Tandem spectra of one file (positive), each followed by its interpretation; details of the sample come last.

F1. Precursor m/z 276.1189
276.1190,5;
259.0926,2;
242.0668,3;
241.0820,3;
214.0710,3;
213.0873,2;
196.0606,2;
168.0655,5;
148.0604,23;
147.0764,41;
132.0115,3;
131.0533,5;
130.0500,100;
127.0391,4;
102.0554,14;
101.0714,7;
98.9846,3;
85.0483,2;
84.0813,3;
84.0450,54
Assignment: Level 2: Glu-Gln | C10H17N3O6 | [M+H]+ | NC(=O)CCC(NC(=O)C(N)CCC(=O)O)C(=O)O Could also be gamma-Glutamylglutamine (N=C(O)CCC(N=C(O)CCC(N)C(=O)O)C(=O)O). Belongs to Organic acids and derivatives / Carboxylic acids and derivatives. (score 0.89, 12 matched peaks). RT 0.3 min.
Peak formulas, by exact mass: 276.1190 C10H18N3O6+ (precursor); 259.0926 C10H15N2O6+ (loss of NH3); 241.0820 C10H13N2O5+ (loss of H2O + NH3); 213.0873 C9H13N2O4+ (loss of CH5NO2); 196.0606 C9H10NO4+ (loss of CH8N2O2); 168.0655 C8H10NO3+; 148.0604 C5H10NO4+; 147.0764 C5H11N2O3+; 130.0500 C5H8NO3+; 102.0554 C4H8NO2+; 101.0714 C4H9N2O+; 84.0450 C4H6NO+

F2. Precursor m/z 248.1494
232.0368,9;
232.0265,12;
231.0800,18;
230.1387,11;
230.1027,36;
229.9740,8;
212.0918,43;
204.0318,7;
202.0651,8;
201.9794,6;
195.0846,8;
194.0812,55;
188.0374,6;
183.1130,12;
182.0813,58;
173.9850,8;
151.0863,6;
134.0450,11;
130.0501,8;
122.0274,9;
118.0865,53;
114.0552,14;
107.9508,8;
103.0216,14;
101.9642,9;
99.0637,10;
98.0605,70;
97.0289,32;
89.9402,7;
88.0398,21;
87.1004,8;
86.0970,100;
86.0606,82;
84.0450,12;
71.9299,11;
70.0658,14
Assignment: Ion C11H22NO5+, likely [M+H]+ of C11H21NO5; structure open. RT 0.4 min.
Peak formulas, by exact mass: 230.1387 C11H20NO4+ (loss of H2O); 182.0813 C9H12NO3+ (loss of C2H10O2); 134.0450 C4H8NO4+; 130.0501 C5H8NO3+; 118.0865 C5H12NO2+; 114.0552 C5H8NO2+; 98.0605 C5H8NO+; 97.0289 C5H5O2+; 88.0398 C3H6NO2+; 86.0970 C5H12N+; 86.0606 C4H8NO+; 84.0450 C4H6NO+; 70.0658 C4H8N+

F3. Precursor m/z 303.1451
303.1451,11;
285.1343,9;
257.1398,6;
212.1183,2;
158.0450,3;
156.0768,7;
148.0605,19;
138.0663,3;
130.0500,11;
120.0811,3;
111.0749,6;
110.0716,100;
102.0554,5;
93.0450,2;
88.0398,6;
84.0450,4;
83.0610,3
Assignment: Ion C15H19N4O3+, likely [M+H]+ of C15H18N4O3; structure open. Class: Carboxylic acids and derivatives. RT 0.4 min.
Structure candidates for C15H18N4O3 [M+H]+, most likely first: 32% Histidinyl-Phenylalanine, NC(Cc1cnc[nH]1)C(=O)NC(Cc1ccccc1)C(=O)O; 4% Phe-his, NC(Cc1ccccc1)C(=O)NC(Cc1cnc[nH]1)C(=O)O; 64% something else
Peak formulas, by exact mass: 303.1451 C15H19N4O3+ (precursor); 257.1398 C14H17N4O+ (loss of CH2O2); 156.0768 C6H10N3O2+; 130.0500 C5H8NO3+; 110.0716 C5H8N3+; 102.0554 C4H8NO2+; 88.0398 C3H6NO2+; 84.0450 C4H6NO+

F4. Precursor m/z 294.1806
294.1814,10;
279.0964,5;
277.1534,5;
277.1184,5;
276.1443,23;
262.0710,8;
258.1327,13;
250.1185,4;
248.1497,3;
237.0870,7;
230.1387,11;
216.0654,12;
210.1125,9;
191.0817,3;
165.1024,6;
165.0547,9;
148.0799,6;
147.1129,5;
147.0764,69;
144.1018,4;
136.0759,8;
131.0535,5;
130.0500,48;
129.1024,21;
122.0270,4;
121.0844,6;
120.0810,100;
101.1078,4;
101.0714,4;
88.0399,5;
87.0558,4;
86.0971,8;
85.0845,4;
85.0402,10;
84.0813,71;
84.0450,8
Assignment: Ion C15H24N3O3+, likely [M+H]+ of C15H23N3O3; structure open. Class: Carboxylic acids and derivatives. RT 0.4 min.
Structure candidates for C15H23N3O3 [M+H]+, most likely first: 47% Lysylphenylalanine, NCCCCC(N)C(=O)NC(Cc1ccccc1)C(=O)O; 11% phenylalanyllysine, NCCCCC(NC(=O)C(N)Cc1ccccc1)C(=O)O; 42% something else
Peak formulas, by exact mass: 294.1814 C15H24N3O3+ (precursor); 210.1125 C11H16NO3+ (loss of C4H8N2); 165.1024 C9H13N2O+; 165.0547 C9H9O3+; 147.1129 C6H15N2O2+; 147.0764 C5H11N2O3+; 144.1018 C7H14NO2+; 136.0759 C8H10NO+; 130.0500 C5H8NO3+; 129.1024 C6H13N2O+; 120.0810 C8H10N+; 101.0714 C4H9N2O+; 88.0399 C3H6NO2+; 87.0558 C3H7N2O+; 86.0971 C5H12N+; 85.0402 C3H5N2O+; 84.0813 C5H10N+; 84.0450 C4H6NO+

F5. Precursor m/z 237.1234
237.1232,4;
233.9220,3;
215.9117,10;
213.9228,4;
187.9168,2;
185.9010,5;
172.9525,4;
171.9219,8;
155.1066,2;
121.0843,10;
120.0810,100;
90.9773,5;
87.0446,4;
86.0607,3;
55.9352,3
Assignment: Ion C12H17N2O3+, likely [M+H]+ of C12H16N2O3; structure open. Class: Carboxylic acids and derivatives. RT 0.6 min.
Peak formulas, by exact mass: 237.1232 C12H17N2O3+ (precursor); 120.0810 C8H10N+; 87.0446 C4H7O2+

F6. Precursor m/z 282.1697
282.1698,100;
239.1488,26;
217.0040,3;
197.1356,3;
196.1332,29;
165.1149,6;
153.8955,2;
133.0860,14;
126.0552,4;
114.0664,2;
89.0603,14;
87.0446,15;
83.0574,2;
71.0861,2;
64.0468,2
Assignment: The ion is C15H24NO4+. RT 1.0 min.
Peak formulas, by exact mass: 282.1698 C15H24NO4+ (precursor); 196.1332 C11H18NO2+ (loss of C4H6O2); 165.1149 C10H15NO+•; 126.0552 C6H8NO2+; 87.0446 C4H7O2+; 71.0861 C5H11+

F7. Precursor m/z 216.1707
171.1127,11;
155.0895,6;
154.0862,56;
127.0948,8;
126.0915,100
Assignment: The ion is C10H22N3O2+. RT 1.0 min.
Peak formulas, by exact mass: 171.1127 C8H15N2O2+ (loss of C2H7N); 126.0915 C7H12NO+ (loss of C3H10N2O)

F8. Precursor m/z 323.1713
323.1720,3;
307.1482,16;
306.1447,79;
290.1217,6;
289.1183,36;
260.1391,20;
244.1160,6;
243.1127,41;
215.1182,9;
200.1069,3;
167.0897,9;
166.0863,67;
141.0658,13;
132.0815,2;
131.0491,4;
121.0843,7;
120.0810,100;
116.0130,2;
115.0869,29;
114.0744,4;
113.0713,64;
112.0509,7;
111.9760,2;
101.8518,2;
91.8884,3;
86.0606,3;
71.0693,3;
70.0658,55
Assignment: Ion C15H23N4O4+, likely [M+H]+ of C15H22N4O4; structure open. Class: Carboxylic acids and derivatives. RT 1.1 min.
Structure candidates for C15H22N4O4 [M+H]+, most likely first: 21% NC(=O)NCCCC(N)C(=O)NC(Cc1ccccc1)C(=O)O (in silico); 79% something else
Peak formulas, by exact mass: 323.1720 C15H23N4O4+ (precursor); 260.1391 C14H18N3O2+ (loss of CH5NO2); 243.1127 C14H15N2O2+ (loss of CH8N2O2); 215.1182 C13H15N2O+; 166.0863 C9H12NO2+; 141.0658 C6H9N2O2+; 131.0491 C9H7O+; 120.0810 C8H10N+; 115.0869 C5H11N2O+; 113.0713 C5H9N2O+; 112.0509 C4H6N3O+; 70.0658 C4H8N+

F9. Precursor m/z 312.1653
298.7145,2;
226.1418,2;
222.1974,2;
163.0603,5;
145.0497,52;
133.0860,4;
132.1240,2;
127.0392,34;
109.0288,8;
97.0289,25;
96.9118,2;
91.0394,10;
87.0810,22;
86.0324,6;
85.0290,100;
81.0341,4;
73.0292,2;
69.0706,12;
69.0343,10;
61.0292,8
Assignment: Ion C12H26NO8+, likely [M+NH4]+ of C12H22O8; structure open. RT 1.7 min.
Peak formulas, by exact mass: 163.0603 C6H11O5+; 145.0497 C6H9O4+; 127.0392 C6H7O3+; 109.0288 C6H5O2+; 97.0289 C5H5O2+; 91.0394 C3H7O3+; 87.0810 C5H11O+; 85.0290 C4H5O2+; 81.0341 C5H5O+; 69.0706 C5H9+; 69.0343 C4H5O+; 61.0292 C2H5O2+

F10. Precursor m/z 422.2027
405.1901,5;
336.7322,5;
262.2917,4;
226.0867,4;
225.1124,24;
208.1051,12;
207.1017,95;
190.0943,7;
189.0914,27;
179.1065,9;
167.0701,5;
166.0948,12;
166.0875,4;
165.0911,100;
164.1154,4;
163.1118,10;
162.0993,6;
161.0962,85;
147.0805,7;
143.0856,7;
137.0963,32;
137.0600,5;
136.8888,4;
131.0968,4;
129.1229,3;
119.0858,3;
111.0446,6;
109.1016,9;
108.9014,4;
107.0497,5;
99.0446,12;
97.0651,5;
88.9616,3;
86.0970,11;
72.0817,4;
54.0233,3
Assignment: Ion C18H32NO10+, likely [M+NH4]+ of C18H28O10; structure open. RT 2.8 min.
Structure candidates for C18H28O10 [M+NH4]+, most likely first: 6% CC(=CC=CCC(C)C(O)CC(=O)O)C(=O)OC1OC(CO)C(O)C(O)C1O; 4% CC(=CC=CCC(C)C(CC(=O)O)OC1OC(CO)C(O)C(O)C1O)C(=O)O; 90% something else
Peak formulas, by exact mass: 225.1124 C12H17O4+; 207.1017 C12H15O3+; 189.0914 C12H13O2+; 179.1065 C11H15O2+; 167.0701 C9H11O3+; 166.0875 C9H12NO2+; 165.0911 C10H13O2+; 163.1118 C11H15O+; 161.0962 C11H13O+; 147.0805 C10H11O+; 143.0856 C11H11+; 137.0963 C9H13O+; 137.0600 C8H9O2+; 111.0446 C6H7O2+; 109.1016 C8H13+; 107.0497 C7H7O+; 99.0446 C5H7O2+; 97.0651 C6H9O+

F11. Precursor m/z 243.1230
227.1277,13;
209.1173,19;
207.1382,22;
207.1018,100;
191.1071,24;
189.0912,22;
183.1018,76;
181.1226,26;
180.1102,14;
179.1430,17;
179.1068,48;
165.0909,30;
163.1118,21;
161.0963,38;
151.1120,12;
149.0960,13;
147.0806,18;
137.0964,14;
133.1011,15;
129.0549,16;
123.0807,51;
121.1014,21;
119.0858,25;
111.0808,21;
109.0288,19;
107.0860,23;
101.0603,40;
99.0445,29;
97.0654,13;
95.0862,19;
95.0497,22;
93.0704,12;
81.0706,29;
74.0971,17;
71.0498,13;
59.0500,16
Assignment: The ion is C12H19O5+. RT 2.8 min.
Peak formulas, by exact mass: 207.1018 C12H15O3+ (loss of 2 H2O); 189.0912 C12H13O2+ (loss of 3 H2O); 183.1018 C10H15O3+ (loss of C2H4O2); 181.1226 C11H17O2+ (loss of CH2O3); 179.1068 C11H15O2+ (loss of CH2O2 + H2O); 165.0909 C10H13O2+ (loss of C2H6O3); 163.1118 C11H15O+ (loss of CH4O4); 161.0963 C11H13O+ (loss of CH6O4); 151.1120 C10H15O+ (loss of C2H4O4); 149.0960 C10H13O+ (loss of C2H6O4); 147.0806 C10H11O+ (loss of C2H8O4); 137.0964 C9H13O+; 133.1011 C10H13+; 129.0549 C6H9O3+; 123.0807 C8H11O+; 121.1014 C9H13+; 119.0858 C9H11+; 111.0808 C7H11O+; 109.0288 C6H5O2+; 107.0860 C8H11+; 101.0603 C5H9O2+; 99.0445 C5H7O2+; 97.0654 C6H9O+; 95.0862 C7H11+; 95.0497 C6H7O+; 93.0704 C7H9+; 81.0706 C6H9+; 71.0498 C4H7O+; 59.0500 C3H7O+

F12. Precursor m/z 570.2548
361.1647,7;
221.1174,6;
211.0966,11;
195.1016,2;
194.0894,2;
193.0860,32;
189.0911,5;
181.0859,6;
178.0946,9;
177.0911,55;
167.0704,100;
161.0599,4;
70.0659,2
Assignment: Ion C27H40NO12+, likely [M+NH4]+ of C27H36O12; structure open. RT 3.0 min.
Peak formulas, by exact mass: 361.1647 C20H25O6+; 221.1174 C13H17O3+; 211.0966 C11H15O4+; 193.0860 C11H13O3+; 189.0911 C12H13O2+; 181.0859 C10H13O3+; 177.0911 C11H13O2+; 167.0704 C9H11O3+; 161.0599 C10H9O2+

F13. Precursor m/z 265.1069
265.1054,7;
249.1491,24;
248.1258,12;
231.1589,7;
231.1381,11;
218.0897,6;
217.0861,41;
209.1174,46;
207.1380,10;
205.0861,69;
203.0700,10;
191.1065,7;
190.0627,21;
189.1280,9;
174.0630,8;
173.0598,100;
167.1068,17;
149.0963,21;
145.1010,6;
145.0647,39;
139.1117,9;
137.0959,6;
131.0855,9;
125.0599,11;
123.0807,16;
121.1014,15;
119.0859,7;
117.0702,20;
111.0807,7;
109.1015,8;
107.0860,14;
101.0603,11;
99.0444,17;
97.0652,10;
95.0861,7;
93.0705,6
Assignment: The ion is C14H17O5+. RT 3.0 min.
Peak formulas, by exact mass: 265.1054 C14H17O5+ (precursor); 217.0861 C13H13O3+ (loss of CH4O2); 209.1174 C12H17O3+ (loss of C2O2); 205.0861 C12H13O3+ (loss of C2H4O2); 203.0700 C12H11O3+ (loss of C2H6O2); 191.1065 C12H15O2+ (loss of C2H2O3); 190.0627 C11H10O3+•; 173.0598 C11H9O2+ (loss of C3H8O3); 167.1068 C10H15O2+ (loss of C4H2O3); 149.0963 C10H13O+; 145.1010 C11H13+; 145.0647 C10H9O+; 137.0959 C9H13O+; 131.0855 C10H11+; 125.0599 C7H9O2+; 123.0807 C8H11O+; 121.1014 C9H13+; 119.0859 C9H11+; 117.0702 C9H9+; 111.0807 C7H11O+; 109.1015 C8H13+; 107.0860 C8H11+; 101.0603 C5H9O2+; 99.0444 C5H7O2+; 97.0652 C6H9O+; 95.0861 C7H11+; 93.0705 C7H9+

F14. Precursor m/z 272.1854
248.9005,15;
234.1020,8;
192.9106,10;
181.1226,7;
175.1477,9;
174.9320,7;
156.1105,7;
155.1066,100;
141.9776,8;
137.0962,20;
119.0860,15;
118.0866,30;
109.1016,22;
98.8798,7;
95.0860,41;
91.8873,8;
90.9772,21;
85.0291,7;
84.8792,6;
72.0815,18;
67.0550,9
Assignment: Ion C14H26NO4+, likely [M+H]+ of C14H25NO4; structure open. Class: Carboxylic acids and derivatives. RT 3.9 min.
Peak formulas, by exact mass: 181.1226 C11H17O2+ (loss of C3H9NO2); 175.1477 C13H19+ (loss of CH7NO4); 155.1066 C9H15O2+; 137.0962 C9H13O+; 119.0860 C9H11+; 118.0866 C5H12NO2+; 109.1016 C8H13+; 95.0860 C7H11+; 85.0291 C4H5O2+; 72.0815 C4H10N+; 67.0550 C5H7+

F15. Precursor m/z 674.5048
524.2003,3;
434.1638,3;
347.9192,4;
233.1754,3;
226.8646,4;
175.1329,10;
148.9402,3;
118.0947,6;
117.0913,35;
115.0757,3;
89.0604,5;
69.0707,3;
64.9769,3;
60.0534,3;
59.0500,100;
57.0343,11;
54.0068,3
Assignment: Best structure, with high confidence: PPG (11), CC(O)COC(C)COC(C)COC(C)COC(C)COC(C)COC(C)COC(C)COC(C)COC(C)COC(C)CO (C33H68O12, [M+NH4]+). Class: Organooxygen compounds. RT 4.7 min.
Structure candidates for C33H68O12 [M+NH4]+, most likely first: 93% PPG (11), CC(O)COC(C)COC(C)COC(C)COC(C)COC(C)COC(C)COC(C)COC(C)COC(C)COC(C)CO; 7% something else
Peak formulas, by exact mass: 175.1329 C9H19O3+; 117.0913 C6H13O2+; 89.0604 C4H9O2+; 59.0500 C3H7O+; 57.0343 C3H5O+

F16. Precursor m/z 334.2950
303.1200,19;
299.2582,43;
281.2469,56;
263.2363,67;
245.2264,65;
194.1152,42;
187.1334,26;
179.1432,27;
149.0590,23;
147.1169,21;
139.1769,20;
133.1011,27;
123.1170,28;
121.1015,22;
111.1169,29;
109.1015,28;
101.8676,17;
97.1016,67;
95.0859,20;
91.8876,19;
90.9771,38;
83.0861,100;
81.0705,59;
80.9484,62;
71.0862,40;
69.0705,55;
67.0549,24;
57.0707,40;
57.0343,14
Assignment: [M+NH4]+ of C18H36O4: 9,10-Dihydroxystearic acid, CCCCCCCCC(O)C(O)CCCCCCCC(=O)O, or an isomer much like it. Class: Fatty Acyls. RT 5.1 min.
Structure candidates for C18H36O4 [M+NH4]+, most likely first: 6% 6,7-dihydroxyoctadecanoic acid, CCCCCCCCCCCC(O)C(O)CCCCC(=O)O; 5% 8,9-dihydroxyoctadecanoic acid, CCCCCCCCCC(O)C(O)CCCCCCC(=O)O; 5% 9,10-Dihydroxystearic acid, CCCCCCCCC(O)C(O)CCCCCCCC(=O)O; 4% 9,18-dihydroxyoctadecanoic acid, O=C(O)CCCCCCCC(O)CCCCCCCCCO; 3% 7,8-dihydroxy stearic acid, CCCCCCCCCCC(O)C(O)CCCCCC(=O)O; 77% something else
Peak formulas, by exact mass: 299.2582 C18H35O3+ (loss of H2O + NH3); 245.2264 C18H29+ (loss of H11NO4); 179.1432 C12H19O+; 147.1169 C11H15+; 133.1011 C10H13+; 123.1170 C9H15+; 121.1015 C9H13+; 111.1169 C8H15+; 109.1015 C8H13+; 97.1016 C7H13+; 95.0859 C7H11+; 83.0861 C6H11+; 81.0705 C6H9+; 71.0862 C5H11+; 69.0705 C5H9+; 67.0549 C5H7+; 57.0707 C4H9+; 57.0343 C3H5O+

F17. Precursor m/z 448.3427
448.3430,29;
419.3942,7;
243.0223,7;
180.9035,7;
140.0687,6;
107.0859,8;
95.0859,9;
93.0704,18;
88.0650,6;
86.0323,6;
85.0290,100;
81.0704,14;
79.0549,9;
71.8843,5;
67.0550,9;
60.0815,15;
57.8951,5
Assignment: The ion is C27H46NO4+. Class: Fatty Acyls. RT 5.3 min.
Peak formulas, by exact mass: 448.3430 C27H46NO4+ (precursor); 107.0859 C8H11+; 95.0859 C7H11+; 93.0704 C7H9+; 85.0290 C4H5O2+; 81.0704 C6H9+; 79.0549 C6H7+; 67.0550 C5H7+; 60.0815 C3H10N+

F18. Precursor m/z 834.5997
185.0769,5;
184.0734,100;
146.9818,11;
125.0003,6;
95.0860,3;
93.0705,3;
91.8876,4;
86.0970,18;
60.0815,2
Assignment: [M+H]+ of PC 40:6, C48H84NO8P. RT 6.9 min.
Peak formulas, by exact mass: 184.0734 C5H15NO4P+; 125.0003 C2H6O4P+; 86.0970 C5H12N+

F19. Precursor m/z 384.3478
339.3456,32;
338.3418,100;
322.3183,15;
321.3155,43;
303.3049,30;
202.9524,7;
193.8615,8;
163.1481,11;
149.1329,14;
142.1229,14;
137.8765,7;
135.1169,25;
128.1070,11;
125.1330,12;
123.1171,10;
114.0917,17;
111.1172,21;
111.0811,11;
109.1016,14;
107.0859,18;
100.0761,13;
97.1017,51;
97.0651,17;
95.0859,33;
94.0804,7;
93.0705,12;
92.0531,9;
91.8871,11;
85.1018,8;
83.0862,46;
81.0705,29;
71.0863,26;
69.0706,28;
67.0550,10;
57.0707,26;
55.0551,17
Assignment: Ion C23H46NO3+, likely [M+H]+ of C23H45NO3; structure open. RT 7.0 min.
Structure candidates for C23H45NO3 [M+H]+, most likely first: 14% 23-amino-23-oxotricosanoic acid, NC(=O)CCCCCCCCCCCCCCCCCCCCCC(=O)O; 86% something else
Peak formulas, by exact mass: 338.3418 C22H44NO+ (loss of CH2O2); 321.3155 C22H41O+ (loss of CH5NO2); 303.3049 C22H39+ (loss of CH7NO3); 163.1481 C12H19+; 149.1329 C11H17+; 142.1229 C8H16NO+; 135.1169 C10H15+; 128.1070 C7H14NO+; 125.1330 C9H17+; 123.1171 C9H15+; 114.0917 C6H12NO+; 111.1172 C8H15+; 111.0811 C7H11O+; 109.1016 C8H13+; 107.0859 C8H11+; 100.0761 C5H10NO+; 97.1017 C7H13+; 97.0651 C6H9O+; 95.0859 C7H11+; 93.0705 C7H9+; 85.1018 C6H13+; 83.0862 C6H11+; 81.0705 C6H9+; 71.0863 C5H11+; 69.0706 C5H9+; 67.0550 C5H7+; 57.0707 C4H9+; 55.0551 C4H7+

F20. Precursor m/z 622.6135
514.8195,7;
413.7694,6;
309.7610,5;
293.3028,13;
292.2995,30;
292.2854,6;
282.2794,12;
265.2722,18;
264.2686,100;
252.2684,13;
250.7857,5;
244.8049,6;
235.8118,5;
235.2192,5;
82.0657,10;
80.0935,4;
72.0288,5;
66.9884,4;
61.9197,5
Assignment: Fragments are those of a ceramide. Mass fits Cer 40:1;O2, C40H79NO3, as [M+H]+. RT 8.0 min.
Peak formulas, by exact mass: 282.2794 C18H36NO+; 264.2686 C18H34N+; 252.2684 C17H34N+; 82.0657 C5H8N+

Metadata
Species: Homo sapiens
Acquired on: Q Exactive
Study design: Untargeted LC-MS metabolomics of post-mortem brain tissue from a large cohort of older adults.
Material: brain tissue
Data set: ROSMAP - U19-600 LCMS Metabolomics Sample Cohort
